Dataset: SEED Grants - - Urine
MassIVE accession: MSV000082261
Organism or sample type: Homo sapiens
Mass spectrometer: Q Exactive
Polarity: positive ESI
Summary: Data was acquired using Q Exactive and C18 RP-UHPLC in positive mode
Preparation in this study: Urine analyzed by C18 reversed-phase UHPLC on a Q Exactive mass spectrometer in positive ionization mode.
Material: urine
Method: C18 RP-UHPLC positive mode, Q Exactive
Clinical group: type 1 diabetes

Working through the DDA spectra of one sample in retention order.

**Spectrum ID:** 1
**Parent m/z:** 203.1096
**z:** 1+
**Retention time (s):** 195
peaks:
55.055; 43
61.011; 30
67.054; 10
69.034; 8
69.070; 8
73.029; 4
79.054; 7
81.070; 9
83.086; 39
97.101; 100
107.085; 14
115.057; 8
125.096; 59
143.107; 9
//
Composition C10H19O2S+; not identified further. (p = 0.98).
Peak assignments: 55.055 = C4H7+ | 61.011 = C2H5S+ | 67.054 = C5H7+ | 69.034 = C4H5O+ | 69.070 = C5H9+ | 73.029 = C3H5O2+ | 79.054 = C6H7+ | 81.070 = C6H9+ | 83.086 = C6H11+ | 97.101 = C7H13+ | 107.085 = C8H11+ loss of C2H8O2S | 115.057 = C6H11S+ loss of C4H8O2 | 125.096 = C8H13O+ loss of C2H6OS | 143.107 = C8H15O2+ loss of C2H4S

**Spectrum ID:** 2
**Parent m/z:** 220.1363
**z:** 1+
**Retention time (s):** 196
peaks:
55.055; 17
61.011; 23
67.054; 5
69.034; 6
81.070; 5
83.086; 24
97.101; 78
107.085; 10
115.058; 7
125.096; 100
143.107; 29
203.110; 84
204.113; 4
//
Composition C10H22NO2S+; not identified further. Class: Lactones. (p = 0.96).
Peak assignments: 55.055 = C4H7+ | 61.011 = C2H5S+ | 67.054 = C5H7+ | 69.034 = C4H5O+ | 81.070 = C6H9+ | 83.086 = C6H11+ | 97.101 = C7H13+ | 107.085 = C8H11+ | 115.058 = C6H11S+ | 125.096 = C8H13O+ loss of C2H9NOS | 143.107 = C8H15O2+ loss of C2H7NS | 203.110 = C10H19O2S+ loss of NH3

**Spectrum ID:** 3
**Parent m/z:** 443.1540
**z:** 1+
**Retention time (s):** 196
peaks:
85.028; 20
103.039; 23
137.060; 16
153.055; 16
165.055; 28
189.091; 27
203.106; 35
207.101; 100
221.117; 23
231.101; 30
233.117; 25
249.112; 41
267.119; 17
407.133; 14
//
Composition C20H27O11+; not identified further. (p = 0.99).
Peak assignments: 85.028 = C4H5O2+ | 103.039 = C4H7O3+ | 137.060 = C8H9O2+ | 153.055 = C8H9O3+ | 165.055 = C9H9O3+ | 189.091 = C12H13O2+ | 203.106 = C13H15O2+ | 207.101 = C12H15O3+ | 221.117 = C13H17O3+ | 231.101 = C14H15O3+ | 233.117 = C14H17O3+ | 249.112 = C14H17O4+ | 407.133 = C20H23O9+ loss of 2 H2O

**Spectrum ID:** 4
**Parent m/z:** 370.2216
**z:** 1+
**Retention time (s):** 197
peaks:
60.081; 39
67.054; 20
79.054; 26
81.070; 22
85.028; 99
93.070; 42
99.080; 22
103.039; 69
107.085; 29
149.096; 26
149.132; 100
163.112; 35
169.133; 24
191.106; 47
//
Level 3: CAR 12:3;O2 | C19H31NO6 | [M+H]+.
Peak assignments: 60.081 = C3H10N+ | 67.054 = C5H7+ | 79.054 = C6H7+ | 81.070 = C6H9+ | 85.028 = C4H5O2+ | 93.070 = C7H9+ | 99.080 = C6H11O+ | 103.039 = C4H7O3+ | 107.085 = C8H11+ | 149.096 = C10H13O+ | 149.132 = C11H17+ | 163.112 = C11H15O+ | 191.106 = C12H15O2+

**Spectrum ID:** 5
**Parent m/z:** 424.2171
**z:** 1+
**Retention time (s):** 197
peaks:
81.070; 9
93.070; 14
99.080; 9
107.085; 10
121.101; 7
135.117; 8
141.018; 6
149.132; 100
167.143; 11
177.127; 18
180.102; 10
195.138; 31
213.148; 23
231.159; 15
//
Ion C18H34NO10+, likely [M+NH4]+ of C18H30O10; structure open. (p = 1.00).
Peak assignments: 81.070 = C6H9+ | 93.070 = C7H9+ | 99.080 = C6H11O+ | 107.085 = C8H11+ | 121.101 = C9H13+ | 135.117 = C10H15+ | 141.018 = C6H5O4+ | 149.132 = C11H17+ | 167.143 = C11H19O+ | 177.127 = C12H17O+ | 180.102 = C10H14NO2+ | 195.138 = C12H19O2+ | 213.148 = C12H21O3+ | 231.159 = C12H23O4+

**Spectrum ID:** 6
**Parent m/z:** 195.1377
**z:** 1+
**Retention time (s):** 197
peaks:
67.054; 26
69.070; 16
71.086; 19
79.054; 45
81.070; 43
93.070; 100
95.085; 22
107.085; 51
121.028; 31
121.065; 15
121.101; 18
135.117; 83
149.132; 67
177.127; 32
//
Composition C12H19O2+; not identified further. (p = 1.00) Co-elutes with 5, which gives this ion as a fragment: possibly formed in the source.
Peak assignments: 67.054 = C5H7+ | 69.070 = C5H9+ | 71.086 = C5H11+ | 79.054 = C6H7+ | 81.070 = C6H9+ | 93.070 = C7H9+ | 95.085 = C7H11+ | 107.085 = C8H11+ loss of C4H8O2 | 121.065 = C8H9O+ loss of C4H10O | 121.101 = C9H13+ loss of C3H6O2 | 135.117 = C10H15+ loss of C2H4O2 | 149.132 = C11H17+ loss of CH2O2 | 177.127 = C12H17O+ loss of H2O

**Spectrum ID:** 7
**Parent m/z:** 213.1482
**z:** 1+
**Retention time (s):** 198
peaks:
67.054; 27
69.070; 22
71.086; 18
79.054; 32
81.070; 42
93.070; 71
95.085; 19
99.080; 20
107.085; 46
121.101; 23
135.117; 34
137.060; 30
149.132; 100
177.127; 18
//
Composition C12H21O3+; not identified further. (p = 1.00) May be an in-source fragment of 5.
Peak assignments: 67.054 = C5H7+ | 69.070 = C5H9+ | 71.086 = C5H11+ | 79.054 = C6H7+ | 81.070 = C6H9+ | 93.070 = C7H9+ | 95.085 = C7H11+ | 99.080 = C6H11O+ | 107.085 = C8H11+ | 121.101 = C9H13+ loss of C3H8O3 | 135.117 = C10H15+ loss of C2H6O3 | 149.132 = C11H17+ loss of CH2O2 + H2O | 177.127 = C12H17O+ loss of 2 H2O

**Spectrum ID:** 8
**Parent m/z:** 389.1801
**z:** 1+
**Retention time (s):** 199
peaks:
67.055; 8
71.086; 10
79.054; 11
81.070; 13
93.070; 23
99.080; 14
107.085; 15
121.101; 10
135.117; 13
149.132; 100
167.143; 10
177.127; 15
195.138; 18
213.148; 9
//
Composition C18H29O9+; not identified further. (p = 0.99).
Peak assignments: 67.055 = C5H7+ | 71.086 = C5H11+ | 79.054 = C6H7+ | 81.070 = C6H9+ | 93.070 = C7H9+ | 99.080 = C6H11O+ | 107.085 = C8H11+ | 121.101 = C9H13+ | 135.117 = C10H15+ | 149.132 = C11H17+ | 167.143 = C11H19O+ | 177.127 = C12H17O+ | 195.138 = C12H19O2+ | 213.148 = C12H21O3+

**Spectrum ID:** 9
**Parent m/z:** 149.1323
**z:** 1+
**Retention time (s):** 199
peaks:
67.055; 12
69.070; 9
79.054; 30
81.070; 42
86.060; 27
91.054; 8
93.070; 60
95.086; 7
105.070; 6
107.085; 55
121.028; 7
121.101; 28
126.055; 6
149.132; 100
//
Composition C11H17+; not identified further. (p = 1.00).
Peak assignments: 67.055 = C5H7+ loss of C6H10 | 69.070 = C5H9+ loss of C6H8 | 79.054 = C6H7+ loss of C5H10 | 81.070 = C6H9+ loss of C5H8 | 91.054 = C7H7+ loss of C4H10 | 93.070 = C7H9+ loss of C4H8 | 95.086 = C7H11+ loss of C4H6 | 105.070 = C8H9+ loss of C3H8 | 107.085 = C8H11+ loss of C3H6 | 121.101 = C9H13+ loss of C2H4 | 149.132 = C11H17+ (precursor)

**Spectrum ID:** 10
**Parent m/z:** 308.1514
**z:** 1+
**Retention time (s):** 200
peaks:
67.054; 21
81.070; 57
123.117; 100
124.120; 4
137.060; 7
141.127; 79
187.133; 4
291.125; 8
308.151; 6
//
Composition C13H26NO5S+; not identified further. (p = 0.95).
Peak assignments: 67.054 = C5H7+ | 81.070 = C6H9+ | 123.117 = C9H15+ | 137.060 = C8H9O2+ | 141.127 = C9H17O+ | 187.133 = C10H19O3+ | 291.125 = C13H23O5S+ loss of NH3 | 308.151 = C13H26NO5S+ (precursor)

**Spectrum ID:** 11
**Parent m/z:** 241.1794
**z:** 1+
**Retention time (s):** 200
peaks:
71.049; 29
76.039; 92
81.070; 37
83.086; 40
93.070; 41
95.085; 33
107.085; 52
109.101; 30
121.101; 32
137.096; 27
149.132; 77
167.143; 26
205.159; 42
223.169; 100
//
Composition C14H25O3+; not identified further. (p = 0.99).
Peak assignments: 71.049 = C4H7O+ | 81.070 = C6H9+ | 83.086 = C6H11+ | 93.070 = C7H9+ | 95.085 = C7H11+ | 107.085 = C8H11+ | 109.101 = C8H13+ | 121.101 = C9H13+ | 137.096 = C9H13O+ | 149.132 = C11H17+ loss of C3H8O3 | 167.143 = C11H19O+ loss of C3H6O2 | 205.159 = C14H21O+ loss of 2 H2O | 223.169 = C14H23O2+ loss of H2O

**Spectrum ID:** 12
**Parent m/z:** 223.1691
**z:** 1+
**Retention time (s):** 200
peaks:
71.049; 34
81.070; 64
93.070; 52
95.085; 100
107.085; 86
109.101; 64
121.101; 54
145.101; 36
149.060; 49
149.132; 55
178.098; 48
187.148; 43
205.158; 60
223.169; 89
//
Composition C14H23O2+; not identified further. (p = 1.00) May be an in-source fragment of 11.
Peak assignments: 71.049 = C4H7O+ | 81.070 = C6H9+ | 93.070 = C7H9+ | 95.085 = C7H11+ | 107.085 = C8H11+ | 109.101 = C8H13+ | 121.101 = C9H13+ | 145.101 = C11H13+ loss of C3H10O2 | 149.132 = C11H17+ loss of C3H6O2 | 187.148 = C14H19+ loss of 2 H2O | 205.158 = C14H21O+ loss of H2O | 223.169 = C14H23O2+ (precursor)
